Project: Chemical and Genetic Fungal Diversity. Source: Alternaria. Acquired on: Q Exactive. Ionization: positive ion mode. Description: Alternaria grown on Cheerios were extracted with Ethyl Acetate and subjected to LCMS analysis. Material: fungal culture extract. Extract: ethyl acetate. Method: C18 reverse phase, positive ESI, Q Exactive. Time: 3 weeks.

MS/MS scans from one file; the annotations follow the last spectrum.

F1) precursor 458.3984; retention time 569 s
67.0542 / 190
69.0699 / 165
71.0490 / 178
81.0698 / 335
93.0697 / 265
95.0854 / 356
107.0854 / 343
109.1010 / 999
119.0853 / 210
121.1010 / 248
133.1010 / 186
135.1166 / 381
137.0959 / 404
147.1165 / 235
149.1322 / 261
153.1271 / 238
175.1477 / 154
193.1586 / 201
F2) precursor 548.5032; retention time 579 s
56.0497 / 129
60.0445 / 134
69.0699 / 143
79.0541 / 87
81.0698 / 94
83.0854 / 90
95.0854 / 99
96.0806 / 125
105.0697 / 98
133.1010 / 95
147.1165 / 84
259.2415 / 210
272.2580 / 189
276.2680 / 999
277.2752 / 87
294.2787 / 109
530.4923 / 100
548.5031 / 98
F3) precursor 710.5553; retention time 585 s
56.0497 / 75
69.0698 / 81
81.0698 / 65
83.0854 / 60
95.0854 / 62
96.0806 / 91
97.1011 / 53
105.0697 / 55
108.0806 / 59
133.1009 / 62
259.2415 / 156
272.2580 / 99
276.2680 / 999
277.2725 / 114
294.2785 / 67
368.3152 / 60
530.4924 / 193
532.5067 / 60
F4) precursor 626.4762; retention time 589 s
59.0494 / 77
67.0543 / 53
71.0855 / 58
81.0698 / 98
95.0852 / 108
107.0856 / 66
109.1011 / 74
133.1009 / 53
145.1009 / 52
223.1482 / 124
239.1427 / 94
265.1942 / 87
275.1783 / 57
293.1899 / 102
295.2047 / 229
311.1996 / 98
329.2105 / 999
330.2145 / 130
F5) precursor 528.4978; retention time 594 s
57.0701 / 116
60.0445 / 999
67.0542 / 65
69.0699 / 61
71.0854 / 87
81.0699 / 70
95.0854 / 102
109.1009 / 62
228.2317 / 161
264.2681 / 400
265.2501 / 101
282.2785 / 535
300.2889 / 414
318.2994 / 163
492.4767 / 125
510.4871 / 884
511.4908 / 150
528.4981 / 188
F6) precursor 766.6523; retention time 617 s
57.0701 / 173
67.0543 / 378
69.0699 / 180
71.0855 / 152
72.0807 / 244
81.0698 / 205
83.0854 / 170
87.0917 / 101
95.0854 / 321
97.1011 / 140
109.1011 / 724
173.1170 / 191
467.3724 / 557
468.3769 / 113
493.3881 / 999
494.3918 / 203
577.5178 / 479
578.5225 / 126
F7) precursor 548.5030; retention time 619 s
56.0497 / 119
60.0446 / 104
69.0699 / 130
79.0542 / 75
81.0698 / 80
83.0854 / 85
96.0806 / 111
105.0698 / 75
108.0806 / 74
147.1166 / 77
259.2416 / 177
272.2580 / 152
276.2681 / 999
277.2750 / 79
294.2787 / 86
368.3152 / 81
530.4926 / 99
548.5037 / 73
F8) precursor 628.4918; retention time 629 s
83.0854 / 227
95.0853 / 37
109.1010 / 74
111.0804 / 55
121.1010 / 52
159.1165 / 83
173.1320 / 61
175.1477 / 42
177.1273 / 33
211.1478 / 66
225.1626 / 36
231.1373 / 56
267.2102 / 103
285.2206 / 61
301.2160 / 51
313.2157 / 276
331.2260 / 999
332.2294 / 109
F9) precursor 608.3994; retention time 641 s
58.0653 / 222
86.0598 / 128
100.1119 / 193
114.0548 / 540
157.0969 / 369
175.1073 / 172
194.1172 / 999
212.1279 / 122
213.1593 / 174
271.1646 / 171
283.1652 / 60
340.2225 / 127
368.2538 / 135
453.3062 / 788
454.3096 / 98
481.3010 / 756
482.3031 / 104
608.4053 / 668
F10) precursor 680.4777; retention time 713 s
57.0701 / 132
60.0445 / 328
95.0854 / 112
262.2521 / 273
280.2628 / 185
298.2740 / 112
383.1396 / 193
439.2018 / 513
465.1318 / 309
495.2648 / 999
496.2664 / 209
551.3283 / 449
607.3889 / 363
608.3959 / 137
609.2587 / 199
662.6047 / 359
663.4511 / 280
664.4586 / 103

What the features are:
F1 (458.3984): Likely formula C30H48O2 ([M+NH4]+, ion C30H52NO2+). Likely class: Prenol lipids. Estimated probability 0.93.
Annotated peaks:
- 67.0542 C5H7+
- 69.0699 C5H9+
- 71.0490 C4H7O+
- 81.0698 C6H9+
- 93.0697 C7H9+
- 95.0854 C7H11+
- 107.0854 C8H11+
- 109.1010 C8H13+
- 119.0853 C9H11+
- 121.1010 C9H13+
- 133.1010 C10H13+
- 135.1166 C10H15+
- 137.0959 C9H13O+
- 147.1165 C11H15+
- 149.1322 C11H17+
- 153.1271 C10H17O+
- 175.1477 C13H19+
- 193.1586 C13H21O+
F2 (548.5032): Ion formula C35H66NO3+; adduct and structure open. Estimated probability 1.00.
Annotated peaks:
- 56.0497 C3H6N+
- 60.0445 C2H6NO+
- 69.0699 C5H9+
- 79.0541 C6H7+
- 81.0698 C6H9+
- 83.0854 C6H11+
- 95.0854 C7H11+
- 96.0806 C6H10N+
- 105.0697 C8H9+
- 133.1010 C10H13+
- 147.1165 C11H15+
- 259.2415 C19H31+
- 272.2580 C16H34NO2+
- 276.2680 C19H34N+
- 294.2787 C19H36NO+
- 530.4923 C35H64NO2+
- 548.5031 C35H66NO3+ (precursor)
F3 (710.5553): Ion formula C41H76NO8+; adduct and structure open. Likely class: Sphingolipids.
Annotated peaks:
- 56.0497 C3H6N+
- 69.0698 C5H9+
- 81.0698 C6H9+
- 83.0854 C6H11+
- 95.0854 C7H11+
- 96.0806 C6H10N+
- 97.1011 C7H13+
- 105.0697 C8H9+
- 108.0806 C7H10N+
- 133.1009 C10H13+
- 259.2415 C19H31+
- 272.2580 C16H34NO2+
- 276.2680 C19H34N+
- 294.2785 C19H36NO+
- 368.3152 C22H42NO3+
- 530.4924 C35H64NO2+
- 532.5067 C35H66NO2+
F4 (626.4762): Likely formula C39H60O5 ([M+NH4]+, ion C39H64NO5+). Estimated probability 0.79.
Annotated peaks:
- 59.0494 C3H7O+
- 67.0543 C5H7+
- 71.0855 C5H11+
- 81.0698 C6H9+
- 95.0852 C7H11+
- 107.0856 C8H11+
- 109.1011 C8H13+
- 133.1009 C10H13+
- 145.1009 C11H13+
- 223.1482 C17H19+
- 239.1427 C17H19O+
- 265.1942 C20H25+
- 275.1783 C21H23+
- 293.1899 C21H25O+
- 295.2047 C21H27O+
- 311.1996 C21H27O2+
- 329.2105 C21H29O3+
F5 (528.4978): Likely formula C32H65NO4 ([M+H]+, ion C32H66NO4+). Likely class: Sphingolipids.
Annotated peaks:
- 57.0701 C4H9+
- 60.0445 C2H6NO+
- 67.0542 C5H7+
- 69.0699 C5H9+
- 71.0854 C5H11+
- 81.0699 C6H9+
- 95.0854 C7H11+
- 109.1009 C8H13+
- 228.2317 C14H30NO+
- 264.2681 C18H34N+
- 282.2785 C18H36NO+
- 300.2889 C18H38NO2+
- 318.2994 C18H40NO3+
- 492.4767 C32H62NO2+
- 510.4871 C32H64NO3+
- 528.4981 C32H66NO4+ (precursor)
F6 (766.6523): Ion formula C46H88NO7+; adduct and structure open. Likely class: Glycerolipids.
Annotated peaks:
- 57.0701 C4H9+
- 67.0543 C5H7+
- 69.0699 C5H9+
- 71.0855 C5H11+
- 81.0698 C6H9+
- 83.0854 C6H11+
- 95.0854 C7H11+
- 97.1011 C7H13+
- 109.1011 C8H13+
- 173.1170 C9H17O3+
- 467.3724 C28H51O5+
- 493.3881 C30H53O5+
- 577.5178 C37H69O4+
F7 (548.5030): Ion formula C35H66NO3+; adduct and structure open. Estimated probability 1.00.
Annotated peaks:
- 56.0497 C3H6N+
- 60.0446 C2H6NO+
- 69.0699 C5H9+
- 79.0542 C6H7+
- 81.0698 C6H9+
- 83.0854 C6H11+
- 96.0806 C6H10N+
- 105.0698 C8H9+
- 108.0806 C7H10N+
- 147.1166 C11H15+
- 259.2416 C19H31+
- 272.2580 C16H34NO2+
- 276.2681 C19H34N+
- 294.2787 C19H36NO+
- 368.3152 C22H42NO3+
- 530.4926 C35H64NO2+
- 548.5037 C35H66NO3+ (precursor)
F8 (628.4918): Likely formula C39H62O5 ([M+NH4]+, ion C39H66NO5+). Estimated probability 0.79.
Annotated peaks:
- 83.0854 C6H11+
- 109.1010 C8H13+
- 111.0804 C7H11O+
- 121.1010 C9H13+
- 159.1165 C12H15+
- 173.1320 C13H17+
- 175.1477 C13H19+
- 211.1478 C16H19+
- 231.1373 C15H19O2+
- 267.2102 C20H27+
- 285.2206 C20H29O+
- 301.2160 C20H29O2+
- 313.2157 C21H29O2+
- 331.2260 C21H31O3+
F9 (608.3994): Level 3: C31H53N5O7 | [M+H]+ | cyclo[N(Me)Ala-bAla-D-OLeu-Pro-Ile-N(Me)Ile] or isomer | CCC(C)C1NC(=O)C2CCCN2C(=O)C(CC(C)C)OC(=O)CCNC(=O)C(C)N(C)C(=O)C(C(C)CC)N(C)C1=O. Class: Organic acids and derivatives / Peptidomimetics.
Annotated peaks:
- 58.0653 C3H8N+
- 86.0598 C4H8NO+
- 100.1119 C6H14N+
- 114.0548 C5H8NO2+
- 157.0969 C7H13N2O2+
- 175.1073 C7H15N2O3+
- 194.1172 C11H16NO2+
- 212.1279 C11H18NO3+
- 271.1646 C13H23N2O4+
- 340.2225 C17H30N3O4+
- 368.2538 C19H34N3O4+
- 453.3062 C23H41N4O5+
- 481.3010 C24H41N4O6+
- 608.4053 C31H54N5O7+ (precursor)
F10 (680.4777): Ion formula C42H67NO4P+; adduct and structure open. Likely class: Organic phosphoric acids and derivatives.
Annotated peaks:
- 57.0701 C4H9+
- 95.0854 C7H11+
- 262.2521 C18H32N+
- 280.2628 C18H34NO+
- 383.1396 C22H24O4P+
- 439.2018 C26H32O4P+
- 495.2648 C30H40O4P+
- 551.3283 C34H48O4P+
- 607.3889 C38H56O4P+
- 608.3959 C38H57O4P+•
- 663.4511 C42H64O4P+
- 664.4586 C42H65O4P+•
